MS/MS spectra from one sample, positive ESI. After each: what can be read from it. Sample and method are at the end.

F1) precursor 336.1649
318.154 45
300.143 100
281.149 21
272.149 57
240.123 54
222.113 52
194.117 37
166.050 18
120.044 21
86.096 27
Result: C14H26NO8+; most likely C14H25NO8 as [M+H]+. No structure assigned. Observed at 55 s.
Peak assignments: 318.154 = C14H24NO7+ (H2O lost) | 300.143 = C14H22NO6+ (2 H2O lost) | 272.149 = C13H22NO5+ (CH2O2 + H2O lost) | 240.123 = C12H18NO4+ (C2H8O4 lost) | 222.113 = C12H16NO3+ (C2H10O5 lost) | 194.117 = C11H16NO2+ (C3H10O6 lost) | 166.050 = C8H8NO3+ (C6H18O5 lost) | 120.044 = C7H6NO+ | 86.096 = C5H12N+

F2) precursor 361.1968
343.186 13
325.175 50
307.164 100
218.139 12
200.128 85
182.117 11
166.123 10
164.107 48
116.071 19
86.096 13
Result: C16H29N2O7+; most likely C16H28N2O7 as [M+H]+. No structure assigned. Class: Carboxylic acids and derivatives. Observed at 57 s.
Peak assignments: 343.186 = C16H27N2O6+ (H2O lost) | 325.175 = C16H25N2O5+ (2 H2O lost) | 307.164 = C16H23N2O4+ (3 H2O lost) | 218.139 = C10H20NO4+ (C6H9NO3 lost) | 200.128 = C10H18NO3+ (C6H11NO4 lost) | 182.117 = C10H16NO2+ (C6H13NO5 lost) | 166.123 = C10H16NO+ (C6H13NO6 lost) | 164.107 = C10H14NO+ (C6H15NO6 lost) | 116.071 = C5H10NO2+ | 86.096 = C5H12N+

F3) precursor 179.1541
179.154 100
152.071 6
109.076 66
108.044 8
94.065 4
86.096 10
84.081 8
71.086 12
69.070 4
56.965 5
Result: The ion is C11H19N2+. Observed at 57 s.
Peak assignments: 179.154 = precursor | 109.076 = C6H9N2+ (C5H10 lost) | 94.065 = C6H8N+ (C5H11N lost) | 86.096 = C5H12N+ (C6H7N lost) | 84.081 = C5H10N+ (C6H9N lost) | 71.086 = C5H11+ (C6H8N2 lost) | 69.070 = C5H9+ (C6H10N2 lost)

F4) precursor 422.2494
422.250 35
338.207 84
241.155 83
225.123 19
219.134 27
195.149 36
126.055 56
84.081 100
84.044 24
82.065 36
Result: C18H36N3O8+; most likely C18H35N3O8 as [M+H]+. No structure assigned. Class: Carboxylic acids and derivatives. Observed at 62 s.
Peak assignments: 422.250 = precursor | 338.207 = C17H28N3O4+ (CH8O4 lost) | 241.155 = C12H21N2O3+ (C6H15NO5 lost) | 225.123 = C11H17N2O3+ (C7H19NO5 lost) | 219.134 = C9H19N2O4+ | 195.149 = C11H19N2O+ | 126.055 = C6H8NO2+ | 84.081 = C5H10N+ | 84.044 = C4H6NO+ | 82.065 = C5H8N+

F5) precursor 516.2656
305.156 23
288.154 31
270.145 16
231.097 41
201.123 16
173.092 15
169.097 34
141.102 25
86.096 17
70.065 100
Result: C22H38N5O9+; most likely C22H37N5O9 as [M+H]+. No structure assigned. Class: Polypeptides. Observed at 63 s.
Peak assignments: 288.154 = C12H22N3O5+ | 270.145 = C12H20N3O4+ | 231.097 = C9H15N2O5+ | 201.123 = C9H17N2O3+ | 173.092 = C7H13N2O3+ | 169.097 = C8H13N2O2+ | 141.102 = C7H13N2O+ | 86.096 = C5H12N+ | 70.065 = C4H8N+
Possible structures for C22H37N5O9 [M+H]+ (probability): CC(C)CC(NC(=O)C(N)CC(=O)O)C(=O)N1CCCC1C(=O)NC(C)C(=O)NC(C(=O)O)C(C)O (in silico) (6%) | CCC(C)C(NC(=O)C(N)CC(=O)O)C(=O)N1CCCC1C(=O)NC(C)C(=O)NC(C(=O)O)C(C)O (in silico) (5%) | other (89%)

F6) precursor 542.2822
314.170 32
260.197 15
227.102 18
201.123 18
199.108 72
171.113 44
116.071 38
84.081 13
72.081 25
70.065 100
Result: C24H40N5O9+; most likely C24H39N5O9 as [M+H]+. No structure assigned. Observed at 63 s.
Peak assignments: 314.170 = C14H24N3O5+ | 260.197 = C12H26N3O3+ | 227.102 = C10H15N2O4+ | 201.123 = C9H17N2O3+ | 199.108 = C9H15N2O3+ | 171.113 = C8H15N2O2+ | 116.071 = C5H10NO2+ | 84.081 = C5H10N+ | 72.081 = C4H10N+ | 70.065 = C4H8N+

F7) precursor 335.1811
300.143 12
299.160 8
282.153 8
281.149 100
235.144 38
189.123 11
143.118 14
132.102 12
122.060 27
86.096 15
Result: Level 4: C14H27N2O7+. Observed at 64 s.
Peak assignments: 300.143 = C14H22NO6+ (H2O + NH3 lost) | 299.160 = C14H23N2O5+ (2 H2O lost) | 281.149 = C14H21N2O4+ (3 H2O lost) | 235.144 = C13H19N2O2+ (CH8O5 lost) | 189.123 = C8H17N2O3+ (C6H10O4 lost) | 143.118 = C7H15N2O+ (C7H12O6 lost) | 132.102 = C6H14NO2+ | 122.060 = C7H8NO+ | 86.096 = C5H12N+

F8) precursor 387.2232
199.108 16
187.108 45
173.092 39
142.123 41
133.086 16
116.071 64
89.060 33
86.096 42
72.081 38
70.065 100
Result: C17H31N4O6+; most likely C17H30N4O6 as [M+H]+. No structure assigned. Observed at 67 s.
Peak assignments: 199.108 = C9H15N2O3+ (C8H16N2O3 lost) | 187.108 = C8H15N2O3+ | 173.092 = C7H13N2O3+ | 142.123 = C8H16NO+ | 116.071 = C5H10NO2+ | 89.060 = C4H9O2+ | 86.096 = C5H12N+ | 72.081 = C4H10N+ | 70.065 = C4H8N+

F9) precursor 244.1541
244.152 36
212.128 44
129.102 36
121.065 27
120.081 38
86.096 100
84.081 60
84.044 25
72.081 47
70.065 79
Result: The ion is C12H22NO4+. Class: Carboxylic acids and derivatives. Observed at 69 s.
Peak assignments: 244.152 = precursor | 212.128 = C11H18NO3+ (CH4O lost) | 121.065 = C8H9O+ (C4H13NO3 lost) | 120.081 = C8H10N+ (C4H12O4 lost) | 86.096 = C5H12N+ (C7H10O4 lost) | 84.081 = C5H10N+ (C7H12O4 lost) | 84.044 = C4H6NO+ (C8H16O3 lost) | 72.081 = C4H10N+ (C8H12O4 lost) | 70.065 = C4H8N+ (C8H14O4 lost)

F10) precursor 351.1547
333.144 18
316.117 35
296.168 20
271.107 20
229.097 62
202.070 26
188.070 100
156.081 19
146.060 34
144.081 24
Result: C17H23N2O6+; most likely C17H22N2O6 as [M+H]+. No structure assigned. Observed at 69 s.
Peak assignments: 333.144 = C17H21N2O5+ (H2O lost) | 316.117 = C17H18NO5+ (H2O + NH3 lost) | 271.107 = C15H15N2O3+ (C2H8O3 lost) | 229.097 = C13H13N2O2+ (C4H10O4 lost) | 202.070 = C8H12NO5+ (C9H11NO lost) | 188.070 = C11H10NO2+ (C6H13NO4 lost) | 156.081 = C11H10N+ (C6H13NO6 lost) | 146.060 = C9H8NO+ | 144.081 = C10H10N+

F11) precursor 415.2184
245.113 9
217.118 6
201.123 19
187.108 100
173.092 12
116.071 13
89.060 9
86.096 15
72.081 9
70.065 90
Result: C18H31N4O7+; most likely C18H30N4O7 as [M+H]+. No structure assigned. Observed at 71 s.
Peak assignments: 245.113 = C10H17N2O5+ (C8H14N2O2 lost) | 217.118 = C9H17N2O4+ (C9H14N2O3 lost) | 201.123 = C9H17N2O3+ | 187.108 = C8H15N2O3+ | 173.092 = C7H13N2O3+ | 116.071 = C5H10NO2+ | 89.060 = C4H9O2+ | 86.096 = C5H12N+ | 72.081 = C4H10N+ | 70.065 = C4H8N+

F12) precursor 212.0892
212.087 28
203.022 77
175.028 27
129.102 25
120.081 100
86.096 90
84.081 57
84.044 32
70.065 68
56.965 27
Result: C8H15NNaO4+; most likely C8H15NO4 as [M+Na]+. No structure assigned. Class: Carboxylic acids and derivatives. This ion alone may not settle the call. Observed at 77 s.
Peak assignments: 212.087 = precursor | 120.081 = C8H10N+ (H5NaO4 lost) | 86.096 = C5H12N+ (C3H3NaO4 lost) | 84.081 = C5H10N+ (C3H5NaO4 lost) | 84.044 = C4H6NO+ (C4H9NaO3 lost) | 70.065 = C4H8N+ (C4H7NaO4 lost)

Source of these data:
Species: Homo sapiens
Acquired on: Q Exactive
Study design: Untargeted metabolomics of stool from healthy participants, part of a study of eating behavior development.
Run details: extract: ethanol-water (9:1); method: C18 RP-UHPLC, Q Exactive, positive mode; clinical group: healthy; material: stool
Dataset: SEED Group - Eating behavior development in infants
